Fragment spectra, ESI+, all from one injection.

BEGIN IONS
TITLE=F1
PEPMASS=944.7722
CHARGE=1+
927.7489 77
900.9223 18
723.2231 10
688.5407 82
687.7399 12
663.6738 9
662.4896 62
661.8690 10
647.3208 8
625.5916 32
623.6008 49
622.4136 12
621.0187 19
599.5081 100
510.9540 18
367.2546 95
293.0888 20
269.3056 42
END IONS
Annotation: Composition C61H102NO6+; not identified further. Estimated probability 0.90. RT = 1253 s.
Annotated peaks: m/z 599.5081 C39H67O4+ | m/z 622.4136 C38H56NO6+ | m/z 623.6008 C40H79O4+ | m/z 625.5916 C43H77O2+ | m/z 663.6738 C48H87+ | m/z 687.7399 C48H95O+ | m/z 927.7489 C61H99O6+ loss of NH3

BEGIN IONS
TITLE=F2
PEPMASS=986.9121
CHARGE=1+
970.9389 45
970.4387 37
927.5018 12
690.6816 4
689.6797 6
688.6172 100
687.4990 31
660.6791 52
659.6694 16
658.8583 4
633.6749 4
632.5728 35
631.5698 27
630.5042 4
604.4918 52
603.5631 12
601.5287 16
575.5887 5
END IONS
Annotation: Composition C63H120NO6+; not identified further. Estimated probability 0.98. RT = 1614 s.
Annotated peaks: m/z 604.4918 C37H66NO5+ | m/z 631.5698 C41H75O4+ | m/z 659.6694 C45H87O2+ | m/z 688.6172 C44H82NO4+ | m/z 689.6797 C46H89O3+

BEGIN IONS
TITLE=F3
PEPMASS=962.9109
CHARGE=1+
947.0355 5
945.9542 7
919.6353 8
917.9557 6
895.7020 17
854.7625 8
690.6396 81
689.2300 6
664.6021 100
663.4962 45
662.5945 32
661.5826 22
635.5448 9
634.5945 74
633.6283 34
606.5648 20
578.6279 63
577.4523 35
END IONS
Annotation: Composition C61H120NO6+; not identified further. Estimated probability 0.93. RT = 1728 s.
Annotated peaks: m/z 578.6279 C39H80NO+ | m/z 690.6396 C44H84NO4+

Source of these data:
Species: Mus musculus
MS platform: LTQ-FT Thermo Scientific
Method: TG positive mode LC-MS, LTQ ion trap
Treatment: fed high-fat diet
Genotype: wild type
Material: hepatocyte lipid droplets
Data set: MetaboLights MTBLS26 - GNPS Lipidomic analysis of lipid droplets from murine hepatocytes reveals distinct signatures for nutritional stress.
